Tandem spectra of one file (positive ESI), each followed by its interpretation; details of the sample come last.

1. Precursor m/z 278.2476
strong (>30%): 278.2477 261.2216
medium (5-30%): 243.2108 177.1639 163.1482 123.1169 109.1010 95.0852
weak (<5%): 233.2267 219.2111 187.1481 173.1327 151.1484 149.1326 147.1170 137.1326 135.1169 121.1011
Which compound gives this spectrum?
Composition C18H32NO+; not identified further. Estimated probability 0.98. RT = 21.1 min.
Annotated peaks: 95.0852 C7H11+; 109.1010 C8H13+; 121.1011 C9H13+; 123.1169 C9H15+; 135.1169 C10H15+; 137.1326 C10H17+; 149.1326 C11H17+; 151.1484 C11H19+; 163.1482 C12H19+; 177.1639 C13H21+; 219.2111 C16H27+ loss of C2H5NO; 233.2267 C17H29+ loss of CH3NO; 243.2108 C18H27+ loss of H2O + NH3; 261.2216 C18H29O+ loss of NH3; 278.2477 precursor

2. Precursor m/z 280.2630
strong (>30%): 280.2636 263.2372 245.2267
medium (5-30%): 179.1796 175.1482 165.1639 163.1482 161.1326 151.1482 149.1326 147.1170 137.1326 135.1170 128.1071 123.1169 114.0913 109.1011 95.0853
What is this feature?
Composition C18H34NO+; not identified further. Estimated probability 1.00. RT = 21.1 min.
Annotated peaks: 95.0853 C7H11+; 109.1011 C8H13+; 114.0913 C6H12NO+; 123.1169 C9H15+; 128.1071 C7H14NO+; 135.1170 C10H15+; 137.1326 C10H17+; 147.1170 C11H15+; 149.1326 C11H17+; 151.1482 C11H19+; 163.1482 C12H19+; 165.1639 C12H21+; 179.1796 C13H23+; 245.2267 C18H29+ loss of H2O + NH3; 263.2372 C18H31O+ loss of NH3; 280.2636 precursor

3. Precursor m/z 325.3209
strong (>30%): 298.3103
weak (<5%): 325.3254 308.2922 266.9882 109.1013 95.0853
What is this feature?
Composition C20H41N2O+; not identified further. Estimated probability 0.98. RT = 21.3 min.
Annotated peaks: 298.3103 C19H40NO+ loss of HCN; 325.3254 precursor

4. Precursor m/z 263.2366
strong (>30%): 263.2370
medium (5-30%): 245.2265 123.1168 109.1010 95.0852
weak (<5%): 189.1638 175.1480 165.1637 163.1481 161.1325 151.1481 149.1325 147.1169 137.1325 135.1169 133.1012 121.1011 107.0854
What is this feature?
Composition C18H31O+; not identified further. Estimated probability 1.00. RT = 21.4 min.
Annotated peaks: 95.0852 C7H11+; 107.0854 C8H11+; 109.1010 C8H13+; 121.1011 C9H13+; 123.1168 C9H15+; 133.1012 C10H13+; 135.1169 C10H15+; 137.1325 C10H17+; 147.1169 C11H15+; 149.1325 C11H17+; 151.1481 C11H19+; 161.1325 C12H17+; 163.1481 C12H19+; 165.1637 C12H21+ loss of C6H10O; 175.1480 C13H19+ loss of C5H12O; 189.1638 C14H21+ loss of C4H10O; 245.2265 C18H29+ loss of H2O; 263.2370 precursor

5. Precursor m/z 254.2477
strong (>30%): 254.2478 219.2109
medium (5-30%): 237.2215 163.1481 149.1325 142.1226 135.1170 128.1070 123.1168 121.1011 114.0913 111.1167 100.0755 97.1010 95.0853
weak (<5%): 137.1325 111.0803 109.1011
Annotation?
Ion C16H32NO+, likely [M+H]+ of C16H31NO; structure open. Estimated probability 0.91. RT = 21.4 min.
Annotated peaks: 95.0853 C7H11+; 97.1010 C7H13+; 100.0755 C5H10NO+; 109.1011 C8H13+; 111.0803 C7H11O+; 111.1167 C8H15+; 114.0913 C6H12NO+; 121.1011 C9H13+; 123.1168 C9H15+; 128.1070 C7H14NO+; 135.1170 C10H15+; 137.1325 C10H17+; 142.1226 C8H16NO+; 219.2109 C16H27+ loss of H2O + NH3; 237.2215 C16H29O+ loss of NH3; 254.2478 precursor

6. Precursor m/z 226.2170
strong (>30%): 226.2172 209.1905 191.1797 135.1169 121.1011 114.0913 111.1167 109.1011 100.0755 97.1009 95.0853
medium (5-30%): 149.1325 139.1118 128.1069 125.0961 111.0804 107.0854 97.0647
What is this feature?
Composition C14H28NO+; not identified further. Likely class: Fatty Acyls. Estimated probability 0.92. RT = 21.5 min.
Annotated peaks: 95.0853 C7H11+; 97.0647 C6H9O+; 97.1009 C7H13+; 100.0755 C5H10NO+; 107.0854 C8H11+; 109.1011 C8H13+; 111.0804 C7H11O+; 111.1167 C8H15+; 114.0913 C6H12NO+; 121.1011 C9H13+; 125.0961 C8H13O+; 128.1069 C7H14NO+ loss of C7H14; 139.1118 C9H15O+ loss of C5H13N; 149.1325 C11H17+ loss of C3H11NO; 191.1797 C14H23+ loss of H2O + NH3; 209.1905 C14H25O+ loss of NH3; 226.2172 precursor

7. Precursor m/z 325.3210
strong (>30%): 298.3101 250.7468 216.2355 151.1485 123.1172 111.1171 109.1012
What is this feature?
Composition C20H41N2O+; not identified further. Estimated probability 0.99. RT = 22.0 min.
Annotated peaks: 109.1012 C8H13+; 111.1171 C8H15+; 123.1172 C9H15+; 151.1485 C11H19+; 298.3101 C19H40NO+ loss of HCN

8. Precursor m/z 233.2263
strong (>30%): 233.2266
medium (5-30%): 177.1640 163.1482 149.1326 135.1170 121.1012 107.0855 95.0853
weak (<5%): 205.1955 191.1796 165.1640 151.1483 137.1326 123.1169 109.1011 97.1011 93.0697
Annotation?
Composition C17H29+; not identified further. Estimated probability 1.00. RT = 22.1 min.
Annotated peaks: 93.0697 C7H9+; 95.0853 C7H11+; 97.1011 C7H13+; 107.0855 C8H11+; 109.1011 C8H13+; 121.1012 C9H13+; 123.1169 C9H15+; 135.1170 C10H15+ loss of C7H14; 137.1326 C10H17+ loss of C7H12; 149.1326 C11H17+ loss of C6H12; 151.1483 C11H19+ loss of C6H10; 163.1482 C12H19+ loss of C5H10; 165.1640 C12H21+ loss of C5H8; 177.1640 C13H21+ loss of C4H8; 191.1796 C14H23+ loss of C3H6; 233.2266 precursor

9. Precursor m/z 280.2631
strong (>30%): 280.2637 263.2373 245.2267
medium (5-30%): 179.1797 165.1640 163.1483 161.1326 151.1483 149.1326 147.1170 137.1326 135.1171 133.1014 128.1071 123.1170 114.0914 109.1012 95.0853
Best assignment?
Composition C18H34NO+; not identified further. Estimated probability 1.00. RT = 22.2 min.
Annotated peaks: 95.0853 C7H11+; 109.1012 C8H13+; 114.0914 C6H12NO+; 123.1170 C9H15+; 128.1071 C7H14NO+; 133.1014 C10H13+; 135.1171 C10H15+; 137.1326 C10H17+; 147.1170 C11H15+; 149.1326 C11H17+; 151.1483 C11H19+; 163.1483 C12H19+; 165.1640 C12H21+; 179.1797 C13H23+; 245.2267 C18H29+ loss of H2O + NH3; 263.2373 C18H31O+ loss of NH3; 280.2637 precursor

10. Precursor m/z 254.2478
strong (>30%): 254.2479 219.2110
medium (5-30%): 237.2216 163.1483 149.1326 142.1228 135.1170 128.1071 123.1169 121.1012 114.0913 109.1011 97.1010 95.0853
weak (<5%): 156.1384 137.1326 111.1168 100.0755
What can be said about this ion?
Ion C16H32NO+, likely [M+H]+ of C16H31NO; structure open. Likely class: Fatty Acyls. Estimated probability 0.91. RT = 22.5 min.
Annotated peaks: 95.0853 C7H11+; 97.1010 C7H13+; 100.0755 C5H10NO+; 109.1011 C8H13+; 111.1168 C8H15+; 114.0913 C6H12NO+; 121.1012 C9H13+; 123.1169 C9H15+; 128.1071 C7H14NO+; 135.1170 C10H15+; 137.1326 C10H17+; 142.1228 C8H16NO+; 156.1384 C9H18NO+ loss of C7H14; 219.2110 C16H27+ loss of H2O + NH3; 237.2216 C16H29O+ loss of NH3; 254.2479 precursor

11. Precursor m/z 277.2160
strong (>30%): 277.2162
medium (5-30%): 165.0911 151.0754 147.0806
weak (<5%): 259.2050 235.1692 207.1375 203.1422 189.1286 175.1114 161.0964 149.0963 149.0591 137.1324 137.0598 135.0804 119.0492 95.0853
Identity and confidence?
Composition C18H29O2+; not identified further. Estimated probability 1.00. RT = 22.6 min.
Annotated peaks: 95.0853 C7H11+; 119.0492 C8H7O+; 135.0804 C9H11O+; 137.0598 C8H9O2+; 137.1324 C10H17+; 147.0806 C10H11O+; 149.0591 C9H9O2+; 149.0963 C10H13O+; 151.0754 C9H11O2+; 161.0964 C11H13O+; 165.0911 C10H13O2+; 175.1114 C12H15O+; 203.1422 C14H19O+ loss of C4H10O; 235.1692 C15H23O2+ loss of C3H6; 259.2050 C18H27O+ loss of H2O; 277.2162 precursor

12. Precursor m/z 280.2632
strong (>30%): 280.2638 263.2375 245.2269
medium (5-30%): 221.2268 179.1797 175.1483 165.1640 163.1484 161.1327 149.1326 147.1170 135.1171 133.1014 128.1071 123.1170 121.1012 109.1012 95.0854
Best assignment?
Composition C18H34NO+; not identified further. Estimated probability 0.99. RT = 23.2 min.
Annotated peaks: 95.0854 C7H11+; 109.1012 C8H13+; 121.1012 C9H13+; 123.1170 C9H15+; 128.1071 C7H14NO+; 133.1014 C10H13+; 135.1171 C10H15+; 147.1170 C11H15+; 149.1326 C11H17+; 163.1484 C12H19+; 165.1640 C12H21+; 179.1797 C13H23+; 221.2268 C16H29+ loss of C2H5NO; 245.2269 C18H29+ loss of H2O + NH3; 263.2375 C18H31O+ loss of NH3; 280.2638 precursor

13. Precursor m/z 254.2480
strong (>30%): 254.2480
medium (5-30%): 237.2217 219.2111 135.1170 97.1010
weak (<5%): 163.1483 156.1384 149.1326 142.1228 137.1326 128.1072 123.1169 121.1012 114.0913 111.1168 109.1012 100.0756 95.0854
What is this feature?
Ion C16H32NO+, likely [M+H]+ of C16H31NO; structure open. Likely class: Fatty Acyls. Estimated probability 0.91. RT = 23.6 min.
Annotated peaks: 95.0854 C7H11+; 97.1010 C7H13+; 100.0756 C5H10NO+; 109.1012 C8H13+; 111.1168 C8H15+; 114.0913 C6H12NO+; 121.1012 C9H13+; 123.1169 C9H15+; 128.1072 C7H14NO+; 135.1170 C10H15+; 137.1326 C10H17+; 142.1228 C8H16NO+; 156.1384 C9H18NO+ loss of C7H14; 219.2111 C16H27+ loss of H2O + NH3; 237.2217 C16H29O+ loss of NH3; 254.2480 precursor

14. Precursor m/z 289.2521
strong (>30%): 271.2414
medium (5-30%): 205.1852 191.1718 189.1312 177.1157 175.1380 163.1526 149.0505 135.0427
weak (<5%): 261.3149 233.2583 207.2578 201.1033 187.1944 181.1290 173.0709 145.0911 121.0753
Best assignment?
Composition C20H33O+; not identified further. Estimated probability 0.94. RT = 23.8 min.
Annotated peaks: 271.2414 C20H31+ loss of H2O

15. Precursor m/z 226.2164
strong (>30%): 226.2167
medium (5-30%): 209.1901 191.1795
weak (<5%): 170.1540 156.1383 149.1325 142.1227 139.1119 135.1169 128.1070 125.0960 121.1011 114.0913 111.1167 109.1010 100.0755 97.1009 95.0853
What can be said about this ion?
Composition C14H28NO+; not identified further. Estimated probability 0.92. RT = 24.3 min.
Annotated peaks: 95.0853 C7H11+; 97.1009 C7H13+; 100.0755 C5H10NO+; 109.1010 C8H13+; 111.1167 C8H15+; 114.0913 C6H12NO+; 121.1011 C9H13+; 125.0960 C8H13O+; 128.1070 C7H14NO+ loss of C7H14; 139.1119 C9H15O+ loss of C5H13N; 142.1227 C8H16NO+ loss of C6H12; 149.1325 C11H17+ loss of C3H11NO; 156.1383 C9H18NO+ loss of C5H10; 170.1540 C10H20NO+ loss of C4H8; 191.1795 C14H23+ loss of H2O + NH3; 209.1901 C14H25O+ loss of NH3; 226.2167 precursor

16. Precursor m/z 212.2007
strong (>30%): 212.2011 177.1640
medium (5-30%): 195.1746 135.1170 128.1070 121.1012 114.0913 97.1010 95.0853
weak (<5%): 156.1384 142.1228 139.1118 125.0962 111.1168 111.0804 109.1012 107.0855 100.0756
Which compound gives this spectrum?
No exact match. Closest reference: delta-Tridecalactone, CCCCCCCCC1CCCC(=O)O1 ([M+H]+ 213.1849), shifted by -0.9840 (+HN -O). That gives C13H25NO ([M+H]+). Suggests O replaced by NH (such as acid to amide). The scaffold is a hypothesis. RT = 24.4 min.
Annotated peaks: 95.0853 C7H11+; 97.1010 C7H13+; 100.0756 C5H10NO+; 107.0855 C8H11+; 109.1012 C8H13+; 111.1168 C8H15+; 114.0913 C6H12NO+ loss of C7H14; 125.0962 C8H13O+ loss of C5H13N; 128.1070 C7H14NO+ loss of C6H12; 135.1170 C10H15+ loss of C3H11NO; 139.1118 C9H15O+ loss of C4H11N; 142.1228 C8H16NO+ loss of C5H10; 156.1384 C9H18NO+ loss of C4H8; 177.1640 C13H21+ loss of H2O + NH3; 195.1746 C13H23O+ loss of NH3; 212.2011 precursor

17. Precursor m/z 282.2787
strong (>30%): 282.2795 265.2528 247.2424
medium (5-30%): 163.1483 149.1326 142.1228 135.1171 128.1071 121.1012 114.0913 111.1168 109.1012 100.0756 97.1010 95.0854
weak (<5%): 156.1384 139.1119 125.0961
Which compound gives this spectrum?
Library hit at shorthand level: FA 18:1 amide | C18H35NO | [M+H]+. RT = 24.4 min.
Annotated peaks: 95.0854 C7H11+; 97.1010 C7H13+; 100.0756 C5H10NO+; 109.1012 C8H13+; 111.1168 C8H15+; 114.0913 C6H12NO+; 121.1012 C9H13+; 125.0961 C8H13O+; 128.1071 C7H14NO+; 135.1171 C10H15+; 139.1119 C9H15O+; 142.1228 C8H16NO+; 149.1326 C11H17+; 156.1384 C9H18NO+; 247.2424 C18H31+ loss of H2O + NH3; 265.2528 C18H33O+ loss of NH3; 282.2795 precursor

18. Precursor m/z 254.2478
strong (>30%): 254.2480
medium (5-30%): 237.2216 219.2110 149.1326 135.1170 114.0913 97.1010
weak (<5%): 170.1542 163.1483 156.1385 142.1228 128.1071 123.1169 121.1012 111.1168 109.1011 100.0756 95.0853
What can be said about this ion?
Ion C16H32NO+, likely [M+H]+ of C16H31NO; structure open. Estimated probability 0.91. RT = 24.9 min.
Annotated peaks: 95.0853 C7H11+; 97.1010 C7H13+; 100.0756 C5H10NO+; 109.1011 C8H13+; 111.1168 C8H15+; 114.0913 C6H12NO+; 121.1012 C9H13+; 123.1169 C9H15+; 128.1071 C7H14NO+; 135.1170 C10H15+; 142.1228 C8H16NO+; 156.1385 C9H18NO+ loss of C7H14; 170.1542 C10H20NO+ loss of C6H12; 219.2110 C16H27+ loss of H2O + NH3; 237.2216 C16H29O+ loss of NH3; 254.2480 precursor

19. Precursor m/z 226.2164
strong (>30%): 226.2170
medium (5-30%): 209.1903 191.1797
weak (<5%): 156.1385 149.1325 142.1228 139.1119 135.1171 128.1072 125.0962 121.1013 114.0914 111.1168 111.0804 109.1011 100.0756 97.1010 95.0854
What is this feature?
Composition C14H28NO+; not identified further. Estimated probability 0.92. RT = 25.3 min.
Annotated peaks: 95.0854 C7H11+; 97.1010 C7H13+; 100.0756 C5H10NO+; 109.1011 C8H13+; 111.0804 C7H11O+; 111.1168 C8H15+; 114.0914 C6H12NO+; 121.1013 C9H13+; 125.0962 C8H13O+; 128.1072 C7H14NO+ loss of C7H14; 139.1119 C9H15O+ loss of C5H13N; 142.1228 C8H16NO+ loss of C6H12; 149.1325 C11H17+ loss of C3H11NO; 156.1385 C9H18NO+ loss of C5H10; 191.1797 C14H23+ loss of H2O + NH3; 209.1903 C14H25O+ loss of NH3; 226.2170 precursor

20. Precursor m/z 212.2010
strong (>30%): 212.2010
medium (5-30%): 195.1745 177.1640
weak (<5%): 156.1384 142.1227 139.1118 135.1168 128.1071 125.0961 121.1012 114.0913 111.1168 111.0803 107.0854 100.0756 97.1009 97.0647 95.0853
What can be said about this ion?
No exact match. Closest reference: delta-Tridecalactone, CCCCCCCCC1CCCC(=O)O1 ([M+H]+ 213.1849), shifted by -0.9840 (+HN -O). So [M+H]+ of C13H25NO. Most simply O replaced by NH (such as acid to amide), position undetermined. The scaffold is a hypothesis. RT = 25.4 min.
Annotated peaks: 95.0853 C7H11+; 97.1009 C7H13+; 100.0756 C5H10NO+; 107.0854 C8H11+; 111.1168 C8H15+; 114.0913 C6H12NO+ loss of C7H14; 125.0961 C8H13O+ loss of C5H13N; 128.1071 C7H14NO+ loss of C6H12; 135.1168 C10H15+ loss of C3H11NO; 139.1118 C9H15O+ loss of C4H11N; 142.1227 C8H16NO+ loss of C5H10; 156.1384 C9H18NO+ loss of C4H8; 177.1640 C13H21+ loss of H2O + NH3; 195.1745 C13H23O+ loss of NH3; 212.2010 precursor

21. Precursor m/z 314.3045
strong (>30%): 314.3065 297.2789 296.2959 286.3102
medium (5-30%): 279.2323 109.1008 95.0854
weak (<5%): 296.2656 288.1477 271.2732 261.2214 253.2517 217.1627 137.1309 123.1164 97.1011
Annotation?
[M+H]+ of C19H39NO2. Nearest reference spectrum Heptadecanoyl Ethanolamide, C(CCCCC)CCCCCCCCCCC(=O)NCCO; the fit is partial, so an isomer is as likely. Chain isomers are possible. RT = 25.4 min.
Annotated peaks: 95.0854 C7H11+; 97.1011 C7H13+; 109.1008 C8H13+; 123.1164 C9H15+; 253.2517 C17H33O+ loss of C2H7NO; 296.2959 C19H38NO+ loss of H2O; 297.2789 C19H37O2+ loss of NH3; 314.3065 precursor

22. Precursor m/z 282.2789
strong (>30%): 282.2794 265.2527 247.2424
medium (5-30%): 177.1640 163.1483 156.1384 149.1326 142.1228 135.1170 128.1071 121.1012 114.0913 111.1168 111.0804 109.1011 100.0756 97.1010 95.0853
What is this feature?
C18H35NO, seen as [M+H]+: FA 18:1 amide. RT = 25.5 min.
Annotated peaks: 95.0853 C7H11+; 97.1010 C7H13+; 100.0756 C5H10NO+; 109.1011 C8H13+; 111.0804 C7H11O+; 111.1168 C8H15+; 114.0913 C6H12NO+; 121.1012 C9H13+; 128.1071 C7H14NO+; 135.1170 C10H15+; 142.1228 C8H16NO+; 149.1326 C11H17+; 156.1384 C9H18NO+; 247.2424 C18H31+ loss of H2O + NH3; 265.2527 C18H33O+ loss of NH3; 282.2794 precursor

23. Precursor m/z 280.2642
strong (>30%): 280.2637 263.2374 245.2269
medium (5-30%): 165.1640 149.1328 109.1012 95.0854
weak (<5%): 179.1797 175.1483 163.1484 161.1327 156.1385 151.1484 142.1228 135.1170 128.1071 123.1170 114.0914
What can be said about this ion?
Composition C18H34NO+; not identified further. Estimated probability 1.00. RT = 25.6 min.
Annotated peaks: 95.0854 C7H11+; 109.1012 C8H13+; 114.0914 C6H12NO+; 123.1170 C9H15+; 128.1071 C7H14NO+; 135.1170 C10H15+; 142.1228 C8H16NO+; 149.1328 C11H17+; 151.1484 C11H19+; 156.1385 C9H18NO+; 163.1484 C12H19+; 165.1640 C12H21+; 179.1797 C13H23+; 245.2269 C18H29+ loss of H2O + NH3; 263.2374 C18H31O+ loss of NH3; 280.2637 precursor

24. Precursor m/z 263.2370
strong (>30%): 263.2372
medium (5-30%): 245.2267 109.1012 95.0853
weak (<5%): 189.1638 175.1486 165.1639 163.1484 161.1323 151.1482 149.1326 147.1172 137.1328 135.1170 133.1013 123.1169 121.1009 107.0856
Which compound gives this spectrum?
Composition C18H31O+; not identified further. Estimated probability 1.00. RT = 25.9 min.
Annotated peaks: 95.0853 C7H11+; 107.0856 C8H11+; 109.1012 C8H13+; 121.1009 C9H13+; 123.1169 C9H15+; 133.1013 C10H13+; 135.1170 C10H15+; 137.1328 C10H17+; 147.1172 C11H15+; 149.1326 C11H17+; 151.1482 C11H19+; 161.1323 C12H17+; 163.1484 C12H19+; 165.1639 C12H21+ loss of C6H10O; 175.1486 C13H19+ loss of C5H12O; 189.1638 C14H21+ loss of C4H10O; 245.2267 C18H29+ loss of H2O; 263.2372 precursor

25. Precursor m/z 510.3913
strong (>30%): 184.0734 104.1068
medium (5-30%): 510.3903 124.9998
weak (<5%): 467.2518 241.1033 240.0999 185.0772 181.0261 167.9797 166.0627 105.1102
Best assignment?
[M+H]+ of LPC O-18:0, C26H56NO6P; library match, given at the level the spectrum supports. RT = 25.9 min.
Annotated peaks: 104.1068 C5H14NO+; 124.9998 C2H6O4P+; 181.0261 C5H10O5P+; 184.0734 C5H15NO4P+; 240.0999 C8H19NO5P+; 510.3903 precursor

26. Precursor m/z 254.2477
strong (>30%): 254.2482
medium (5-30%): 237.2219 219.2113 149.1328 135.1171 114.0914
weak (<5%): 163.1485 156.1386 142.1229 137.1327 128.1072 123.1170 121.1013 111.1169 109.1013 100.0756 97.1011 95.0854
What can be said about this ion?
Ion C16H32NO+, likely [M+H]+ of C16H31NO; structure open. Likely class: Fatty Acyls. Estimated probability 0.91. RT = 26.0 min.
Annotated peaks: 95.0854 C7H11+; 97.1011 C7H13+; 100.0756 C5H10NO+; 109.1013 C8H13+; 111.1169 C8H15+; 114.0914 C6H12NO+; 121.1013 C9H13+; 123.1170 C9H15+; 128.1072 C7H14NO+; 135.1171 C10H15+; 137.1327 C10H17+; 142.1229 C8H16NO+; 156.1386 C9H18NO+ loss of C7H14; 219.2113 C16H27+ loss of H2O + NH3; 237.2219 C16H29O+ loss of NH3; 254.2482 precursor

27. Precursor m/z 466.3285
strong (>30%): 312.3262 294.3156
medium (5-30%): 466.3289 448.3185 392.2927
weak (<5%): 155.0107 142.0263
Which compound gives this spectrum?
Ion C23H49NO6P+, likely [M+H]+ of C23H48NO6P; structure open. Estimated probability 0.98. RT = 26.0 min.
Annotated peaks: 155.0107 C3H8O5P+; 294.3156 C20H40N+; 312.3262 C20H42NO+; 392.2927 C20H43NO4P+ loss of C3H6O2; 448.3185 C23H47NO5P+ loss of H2O; 466.3289 precursor

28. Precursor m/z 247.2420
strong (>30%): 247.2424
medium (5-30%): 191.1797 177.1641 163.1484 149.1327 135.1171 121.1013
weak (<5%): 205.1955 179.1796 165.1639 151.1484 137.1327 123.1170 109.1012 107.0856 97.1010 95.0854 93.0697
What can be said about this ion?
Composition C18H31+; not identified further. Estimated probability 1.00. RT = 26.4 min.
Annotated peaks: 93.0697 C7H9+; 95.0854 C7H11+; 97.1010 C7H13+; 107.0856 C8H11+; 109.1012 C8H13+; 121.1013 C9H13+; 123.1170 C9H15+; 135.1171 C10H15+; 137.1327 C10H17+; 149.1327 C11H17+ loss of C7H14; 151.1484 C11H19+ loss of C7H12; 163.1484 C12H19+ loss of C6H12; 165.1639 C12H21+ loss of C6H10; 177.1641 C13H21+ loss of C5H10; 179.1796 C13H23+ loss of C5H8; 191.1797 C14H23+ loss of C4H8; 205.1955 C15H25+ loss of C3H6; 247.2424 precursor

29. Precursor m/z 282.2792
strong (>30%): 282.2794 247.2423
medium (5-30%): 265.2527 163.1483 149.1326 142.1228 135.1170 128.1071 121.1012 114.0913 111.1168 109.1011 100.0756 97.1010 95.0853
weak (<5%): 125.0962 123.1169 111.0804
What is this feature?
FA 18:1 amide, C18H35NO, [M+H]+ (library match). RT = 26.5 min.
Annotated peaks: 95.0853 C7H11+; 97.1010 C7H13+; 100.0756 C5H10NO+; 109.1011 C8H13+; 111.0804 C7H11O+; 111.1168 C8H15+; 114.0913 C6H12NO+; 121.1012 C9H13+; 123.1169 C9H15+; 125.0962 C8H13O+; 128.1071 C7H14NO+; 135.1170 C10H15+; 142.1228 C8H16NO+; 149.1326 C11H17+; 247.2423 C18H31+ loss of H2O + NH3; 265.2527 C18H33O+ loss of NH3; 282.2794 precursor

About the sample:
Sample origin: Homo sapiens
Mass spectrometer: LTQ Orbitrap Velos
Sample metadata: method: lipidomics, positive mode; treatment: MERS-CoV delta4b mutant infection; time: 7 hours; material: Calu-3 2B4 cells
Project: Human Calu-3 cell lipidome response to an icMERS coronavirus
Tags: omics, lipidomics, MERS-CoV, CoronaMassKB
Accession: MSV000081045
